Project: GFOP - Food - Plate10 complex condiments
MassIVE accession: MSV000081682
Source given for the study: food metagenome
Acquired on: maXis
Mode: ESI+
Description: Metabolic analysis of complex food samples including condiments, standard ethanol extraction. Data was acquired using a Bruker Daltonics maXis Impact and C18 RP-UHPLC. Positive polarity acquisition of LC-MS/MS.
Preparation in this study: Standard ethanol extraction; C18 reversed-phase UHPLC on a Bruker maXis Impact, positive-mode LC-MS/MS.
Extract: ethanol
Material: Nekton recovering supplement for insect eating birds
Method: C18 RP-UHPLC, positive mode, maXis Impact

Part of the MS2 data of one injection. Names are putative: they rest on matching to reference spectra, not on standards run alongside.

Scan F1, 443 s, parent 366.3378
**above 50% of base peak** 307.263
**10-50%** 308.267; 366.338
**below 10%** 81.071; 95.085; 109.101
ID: C23H44NO2+; most likely C23H44NO2 as [M]+. No structure assigned. Estimated probability 0.91.
Peak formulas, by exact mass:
  366.338 = C23H44NO2+ (precursor)
  307.263 = C20H35O2+
  95.085 = C7H11+

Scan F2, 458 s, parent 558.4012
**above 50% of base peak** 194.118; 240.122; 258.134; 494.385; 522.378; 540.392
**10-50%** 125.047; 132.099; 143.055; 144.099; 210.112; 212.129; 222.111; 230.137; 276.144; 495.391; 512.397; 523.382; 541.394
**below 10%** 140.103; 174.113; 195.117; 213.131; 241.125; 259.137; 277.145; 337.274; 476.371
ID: C30H56NO8+; most likely C30H55NO8 as [M+H]+. No structure assigned. Estimated probability 0.98.
Peak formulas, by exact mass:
  540.392 = C30H54NO7+
  522.378 = C30H52NO6+
  494.385 = C29H52NO5+
  337.274 = C21H37O3+
  276.144 = C12H22NO6+
  258.134 = C12H20NO5+
  240.122 = C12H18NO4+
  222.111 = C12H16NO3+
  212.129 = C11H18NO3+
  210.112 = C11H16NO3+
  195.117 = C15H15+
  194.118 = C11H16NO2+
  125.047 = C6H7NO2+•

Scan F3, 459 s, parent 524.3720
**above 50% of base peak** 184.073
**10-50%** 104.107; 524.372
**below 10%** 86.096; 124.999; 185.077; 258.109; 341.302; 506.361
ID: LPC 18:0, C26H54NO7P, [M+H]+; lysophosphatidylcholine by its class-specific fragments.
Peak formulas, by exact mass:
  524.372 = C26H55NO7P+ (precursor)
  506.361 = C26H53NO6P+
  184.073 = C5H15NO4P+
  124.999 = C2H6O4P+
  104.107 = C5H14NO+

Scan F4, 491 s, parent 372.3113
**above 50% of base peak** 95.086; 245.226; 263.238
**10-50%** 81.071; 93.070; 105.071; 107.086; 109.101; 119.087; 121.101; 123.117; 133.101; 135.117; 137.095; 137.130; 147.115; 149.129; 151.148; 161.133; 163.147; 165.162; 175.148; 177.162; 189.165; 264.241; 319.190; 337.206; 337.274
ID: Tentative: MG 18:2 (C21H38O4, [M+NH4]+). Compound class: monoacylglycerol.
Peak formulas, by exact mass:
  337.274 = C21H37O3+
  263.238 = C18H31O+
  245.226 = C18H29+
  175.148 = C13H19+
  161.133 = C12H17+
  151.148 = C11H19+
  135.117 = C10H15+
  133.101 = C10H13+
  123.117 = C9H15+
  121.101 = C9H13+
  109.101 = C8H13+
  107.086 = C8H11+
  95.086 = C7H11+
  93.070 = C7H9+
  81.071 = C6H9+

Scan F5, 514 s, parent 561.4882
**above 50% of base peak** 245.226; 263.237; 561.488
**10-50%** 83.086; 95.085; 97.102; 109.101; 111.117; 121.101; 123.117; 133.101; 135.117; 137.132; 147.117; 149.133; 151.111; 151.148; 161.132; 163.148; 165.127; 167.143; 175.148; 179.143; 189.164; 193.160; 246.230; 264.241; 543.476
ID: The ion is C36H65O4+. Likely class: Fatty Acyls. Estimated probability 1.00.
Peak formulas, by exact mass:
  561.488 = C36H65O4+ (precursor)
  543.476 = C36H63O3+
  263.237 = C18H31O+
  245.226 = C18H29+
  193.160 = C13H21O+
  189.164 = C14H21+
  179.143 = C12H19O+
  175.148 = C13H19+
  167.143 = C11H19O+
  165.127 = C11H17O+
  163.148 = C12H19+
  161.132 = C12H17+
  151.148 = C11H19+
  151.111 = C10H15O+
  149.133 = C11H17+
  147.117 = C11H15+
  137.132 = C10H17+
  135.117 = C10H15+
  133.101 = C10H13+
  123.117 = C9H15+
  121.101 = C9H13+
  111.117 = C8H15+
  109.101 = C8H13+
  97.102 = C7H13+
  95.085 = C7H11+
  83.086 = C6H11+

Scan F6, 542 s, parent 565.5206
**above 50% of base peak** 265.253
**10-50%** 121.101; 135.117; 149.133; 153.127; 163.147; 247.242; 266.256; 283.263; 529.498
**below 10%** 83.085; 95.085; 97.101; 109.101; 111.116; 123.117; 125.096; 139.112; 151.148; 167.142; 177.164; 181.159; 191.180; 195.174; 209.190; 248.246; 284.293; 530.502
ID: The ion is C36H69O4+. Likely class: Fatty Acyls. Estimated probability 1.00.
Peak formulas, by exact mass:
  529.498 = C36H65O2+
  283.263 = C18H35O2+
  265.253 = C18H33O+
  247.242 = C18H31+
  209.190 = C14H25O+
  195.174 = C13H23O+
  191.180 = C14H23+
  181.159 = C12H21O+
  177.164 = C13H21+
  167.142 = C11H19O+
  163.147 = C12H19+
  153.127 = C10H17O+
  151.148 = C11H19+
  149.133 = C11H17+
  139.112 = C9H15O+
  135.117 = C10H15+
  125.096 = C8H13O+
  123.117 = C9H15+
  121.101 = C9H13+
  111.116 = C8H15+
  109.101 = C8H13+
  97.101 = C7H13+
  95.085 = C7H11+
  83.085 = C6H11+

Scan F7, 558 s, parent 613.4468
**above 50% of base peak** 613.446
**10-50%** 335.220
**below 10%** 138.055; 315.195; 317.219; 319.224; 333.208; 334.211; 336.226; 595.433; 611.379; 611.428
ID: No annotation.

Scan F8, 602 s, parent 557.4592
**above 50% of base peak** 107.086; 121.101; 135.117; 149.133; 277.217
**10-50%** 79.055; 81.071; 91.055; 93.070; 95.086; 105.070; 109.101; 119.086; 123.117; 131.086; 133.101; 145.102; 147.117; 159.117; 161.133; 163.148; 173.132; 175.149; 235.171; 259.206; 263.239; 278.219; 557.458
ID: The ion is C36H61O4+. Likely class: Fatty Acyls. Estimated probability 1.00.
Peak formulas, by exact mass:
  557.458 = C36H61O4+ (precursor)
  277.217 = C18H29O2+
  259.206 = C18H27O+
  175.149 = C13H19+
  173.132 = C13H17+
  163.148 = C12H19+
  161.133 = C12H17+
  159.117 = C12H15+
  149.133 = C11H17+
  147.117 = C11H15+
  145.102 = C11H13+
  135.117 = C10H15+
  133.101 = C10H13+
  131.086 = C10H11+
  123.117 = C9H15+
  121.101 = C9H13+
  119.086 = C9H11+
  109.101 = C8H13+
  107.086 = C8H11+
  105.070 = C8H9+
  95.086 = C7H11+
  93.070 = C7H9+
  91.055 = C7H7+
  81.071 = C6H9+
  79.055 = C6H7+

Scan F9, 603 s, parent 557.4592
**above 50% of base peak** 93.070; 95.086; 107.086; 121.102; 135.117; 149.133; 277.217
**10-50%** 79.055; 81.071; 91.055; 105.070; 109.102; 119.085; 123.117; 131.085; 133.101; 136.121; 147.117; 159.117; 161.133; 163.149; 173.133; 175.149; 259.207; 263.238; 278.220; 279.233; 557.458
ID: The ion is C36H61O4+. Likely class: Fatty Acyls. Estimated probability 1.00.
Peak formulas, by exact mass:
  557.458 = C36H61O4+ (precursor)
  279.233 = C18H31O2+
  277.217 = C18H29O2+
  263.238 = C18H31O+
  259.207 = C18H27O+
  173.133 = C13H17+
  163.149 = C12H19+
  161.133 = C12H17+
  159.117 = C12H15+
  149.133 = C11H17+
  147.117 = C11H15+
  135.117 = C10H15+
  133.101 = C10H13+
  131.085 = C10H11+
  123.117 = C9H15+
  121.102 = C9H13+
  119.085 = C9H11+
  109.102 = C8H13+
  107.086 = C8H11+
  105.070 = C8H9+
  95.086 = C7H11+
  93.070 = C7H9+
  91.055 = C7H7+
  81.071 = C6H9+

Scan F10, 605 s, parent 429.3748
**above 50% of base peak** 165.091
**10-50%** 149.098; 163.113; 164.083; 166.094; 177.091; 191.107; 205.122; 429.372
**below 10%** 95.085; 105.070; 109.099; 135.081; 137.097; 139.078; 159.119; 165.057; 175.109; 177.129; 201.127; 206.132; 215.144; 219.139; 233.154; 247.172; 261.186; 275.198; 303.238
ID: The ion is C29H49O2+. Likely class: Prenol lipids. Estimated probability 0.98.
Peak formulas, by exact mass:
  429.372 = C29H49O2+ (precursor)
  233.154 = C15H21O2+
  219.139 = C14H19O2+
  205.122 = C13H17O2+
  201.127 = C14H17O+
  191.107 = C12H15O2+
  177.091 = C11H13O2+
  165.091 = C10H13O2+
  164.083 = C10H12O2+•
  137.097 = C9H13O+
  135.081 = C9H11O+
Structure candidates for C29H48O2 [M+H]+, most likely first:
  Cc1c(C)c2c(c(C)c1O)CCC(C)(C=CCC(C)CCCC(C)CCCC(C)C)O2 (0.26)
  not listed (0.74)

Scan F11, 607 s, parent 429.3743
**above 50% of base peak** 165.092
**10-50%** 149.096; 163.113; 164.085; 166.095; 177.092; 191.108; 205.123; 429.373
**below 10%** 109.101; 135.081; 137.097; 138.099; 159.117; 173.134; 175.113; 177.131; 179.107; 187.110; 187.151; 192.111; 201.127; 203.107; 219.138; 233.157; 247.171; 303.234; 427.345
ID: The ion is C29H49O2+. Likely class: Prenol lipids. Estimated probability 0.98.
Peak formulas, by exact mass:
  429.373 = C29H49O2+ (precursor)
  219.138 = C14H19O2+
  205.123 = C13H17O2+
  203.107 = C13H15O2+
  191.108 = C12H15O2+
  177.092 = C11H13O2+
  175.113 = C12H15O+
  165.092 = C10H13O2+
  159.117 = C12H15+
  149.096 = C10H13O+
Structure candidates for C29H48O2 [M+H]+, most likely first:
  Cc1c(C)c2c(c(C)c1O)CCC(C)(C=CCC(C)CCCC(C)CCCC(C)C)O2 (0.26)
  not listed (0.74)

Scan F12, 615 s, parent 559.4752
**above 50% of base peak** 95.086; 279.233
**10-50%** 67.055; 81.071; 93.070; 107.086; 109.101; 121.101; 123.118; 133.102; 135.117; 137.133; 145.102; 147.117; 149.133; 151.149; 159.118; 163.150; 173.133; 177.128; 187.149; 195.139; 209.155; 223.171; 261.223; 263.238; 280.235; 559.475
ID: The ion is C36H63O4+. Likely class: Fatty Acyls. Estimated probability 0.91.
Peak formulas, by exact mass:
  559.475 = C36H63O4+ (precursor)
  279.233 = C18H31O2+
  209.155 = C13H21O2+
  187.149 = C14H19+
  177.128 = C12H17O+
  173.133 = C13H17+
  151.149 = C11H19+
  149.133 = C11H17+
  147.117 = C11H15+
  145.102 = C11H13+
  137.133 = C10H17+
  135.117 = C10H15+
  133.102 = C10H13+
  123.118 = C9H15+
  121.101 = C9H13+
  109.101 = C8H13+
  107.086 = C8H11+
  95.086 = C7H11+
  93.070 = C7H9+
  81.071 = C6H9+

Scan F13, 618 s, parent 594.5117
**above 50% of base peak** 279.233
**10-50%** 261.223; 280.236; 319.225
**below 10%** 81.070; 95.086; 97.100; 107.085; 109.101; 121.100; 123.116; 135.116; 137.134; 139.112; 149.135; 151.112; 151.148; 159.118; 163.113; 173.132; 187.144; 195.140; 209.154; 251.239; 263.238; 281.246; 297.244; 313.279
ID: C36H68NO5+; most likely C36H64O5 as [M+NH4]+. No structure assigned. Likely class: Fatty Acyls. Estimated probability 0.90.
Peak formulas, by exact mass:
  319.225 = C20H31O3+
  279.233 = C18H31O2+
  209.154 = C13H21O2+
  139.112 = C9H15O+
  135.116 = C10H15+
  123.116 = C9H15+
  121.100 = C9H13+
  109.101 = C8H13+
  107.085 = C8H11+
  95.086 = C7H11+
  81.070 = C6H9+

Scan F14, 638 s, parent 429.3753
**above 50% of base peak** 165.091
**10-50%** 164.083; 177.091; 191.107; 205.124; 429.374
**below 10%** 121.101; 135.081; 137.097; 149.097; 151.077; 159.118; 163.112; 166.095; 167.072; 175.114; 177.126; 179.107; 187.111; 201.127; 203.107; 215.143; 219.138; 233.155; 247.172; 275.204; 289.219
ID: The ion is C29H49O2+. Likely class: Prenol lipids. Estimated probability 0.99.
Peak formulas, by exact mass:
  429.374 = C29H49O2+ (precursor)
  233.155 = C15H21O2+
  219.138 = C14H19O2+
  191.107 = C12H15O2+
  177.091 = C11H13O2+
  165.091 = C10H13O2+
  164.083 = C10H12O2+•
  163.112 = C11H15O+
  149.097 = C10H13O+
  137.097 = C9H13O+
Structure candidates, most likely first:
  Cc1c(C)c2c(c(C)c1O)C=CC(C)(CCCC(C)CCCC(C)CCCC(C)C)O2 as [M+H]+ (0.12)
  Tocopherylquinone, CC1=C(C)C(=O)C(CCC(C)(O)CCCC(C)CCCC(C)CCCC(C)C)=C(C)C1=O as [M+H-H2O]+ (0.09)
  Cc1c(C)c2c(c(C)c1O)CCC(C)(CCCC(C)CCCC(C)CCCC(C)(C)O)O2 as [M+H-H2O]+ (0.04)
  13-hydroxy-alpha-tocopherol, Cc1c(C)c2c(c(C)c1O)CCC(C)(CCCC(C)CCCC(C)CCCC(C)CO)O2 as [M+H-H2O]+ (0.03)
  not listed (0.72)

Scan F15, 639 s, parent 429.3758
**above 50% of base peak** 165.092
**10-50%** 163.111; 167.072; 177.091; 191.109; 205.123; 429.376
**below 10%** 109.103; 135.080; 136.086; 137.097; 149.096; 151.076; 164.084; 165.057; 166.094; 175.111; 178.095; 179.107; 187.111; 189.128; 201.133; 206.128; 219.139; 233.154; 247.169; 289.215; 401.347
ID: The ion is C29H49O2+. Likely class: Prenol lipids. Estimated probability 0.99.
Peak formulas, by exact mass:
  429.376 = C29H49O2+ (precursor)
  233.154 = C15H21O2+
  205.123 = C13H17O2+
  177.091 = C11H13O2+
  175.111 = C12H15O+
  165.092 = C10H13O2+
  163.111 = C11H15O+
  151.076 = C9H11O2+
  149.096 = C10H13O+
  137.097 = C9H13O+
Structure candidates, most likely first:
  Cc1c(C)c2c(c(C)c1O)C=CC(C)(CCCC(C)CCCC(C)CCCC(C)C)O2 as [M+H]+ (0.12)
  Tocopherylquinone, CC1=C(C)C(=O)C(CCC(C)(O)CCCC(C)CCCC(C)CCCC(C)C)=C(C)C1=O as [M+H-H2O]+ (0.09)
  Cc1c(C)c2c(c(C)c1O)CCC(C)(CCCC(C)CCCC(C)CCCC(C)(C)O)O2 as [M+H-H2O]+ (0.04)
  13-hydroxy-alpha-tocopherol, Cc1c(C)c2c(c(C)c1O)CCC(C)(CCCC(C)CCCC(C)CCCC(C)CO)O2 as [M+H-H2O]+ (0.03)
  not listed (0.72)

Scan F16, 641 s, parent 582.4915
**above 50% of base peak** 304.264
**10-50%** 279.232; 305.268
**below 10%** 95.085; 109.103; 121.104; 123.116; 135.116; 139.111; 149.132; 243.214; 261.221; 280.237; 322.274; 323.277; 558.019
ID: No annotation.

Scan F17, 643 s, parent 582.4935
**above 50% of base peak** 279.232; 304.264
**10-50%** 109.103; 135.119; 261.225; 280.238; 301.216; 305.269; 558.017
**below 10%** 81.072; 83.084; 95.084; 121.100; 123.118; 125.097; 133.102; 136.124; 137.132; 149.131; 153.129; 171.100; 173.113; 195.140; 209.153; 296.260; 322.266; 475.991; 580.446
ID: Unassigned.

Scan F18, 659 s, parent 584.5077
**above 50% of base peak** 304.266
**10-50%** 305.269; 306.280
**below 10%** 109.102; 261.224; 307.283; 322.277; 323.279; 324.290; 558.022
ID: Unknown.

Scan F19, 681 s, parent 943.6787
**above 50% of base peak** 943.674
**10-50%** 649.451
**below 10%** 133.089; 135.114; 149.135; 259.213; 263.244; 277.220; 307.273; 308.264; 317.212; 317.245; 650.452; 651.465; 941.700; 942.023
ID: Unassigned.

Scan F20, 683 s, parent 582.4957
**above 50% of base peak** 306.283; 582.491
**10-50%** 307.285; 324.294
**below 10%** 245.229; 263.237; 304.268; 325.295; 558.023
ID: Unknown.

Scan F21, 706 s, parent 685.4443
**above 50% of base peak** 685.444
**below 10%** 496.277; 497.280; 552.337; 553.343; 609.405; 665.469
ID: No annotation.

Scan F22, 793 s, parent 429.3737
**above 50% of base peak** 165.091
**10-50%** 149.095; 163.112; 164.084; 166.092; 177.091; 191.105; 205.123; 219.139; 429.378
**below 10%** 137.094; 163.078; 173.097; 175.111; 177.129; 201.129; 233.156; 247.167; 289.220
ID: The ion is C29H49O2+. Likely class: Prenol lipids. Estimated probability 0.98.
Peak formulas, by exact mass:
  429.378 = C29H49O2+ (precursor)
  205.123 = C13H17O2+
  177.091 = C11H13O2+
  175.111 = C12H15O+
  173.097 = C12H13O+
  165.091 = C10H13O2+
  164.084 = C10H12O2+•
  163.112 = C11H15O+
  149.095 = C10H13O+
Structure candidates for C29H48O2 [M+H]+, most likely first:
  Cc1c(C)c2c(c(C)c1O)CCC(C)(C=CCC(C)CCCC(C)CCCC(C)C)O2 (0.26)
  not listed (0.74)

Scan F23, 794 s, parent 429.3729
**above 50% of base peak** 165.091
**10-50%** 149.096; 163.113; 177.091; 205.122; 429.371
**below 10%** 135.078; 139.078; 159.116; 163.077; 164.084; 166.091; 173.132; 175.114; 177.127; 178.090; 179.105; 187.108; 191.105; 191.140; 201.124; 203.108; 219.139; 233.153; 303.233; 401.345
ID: The ion is C29H49O2+. Likely class: Prenol lipids. Estimated probability 0.98.
Peak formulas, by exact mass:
  429.371 = C29H49O2+ (precursor)
  233.153 = C15H21O2+
  219.139 = C14H19O2+
  205.122 = C13H17O2+
  177.127 = C12H17O+
  177.091 = C11H13O2+
  165.091 = C10H13O2+
  149.096 = C10H13O+
Structure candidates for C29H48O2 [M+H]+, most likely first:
  Cc1c(C)c2c(c(C)c1O)CCC(C)(C=CCC(C)CCCC(C)CCCC(C)C)O2 (0.26)
  not listed (0.74)
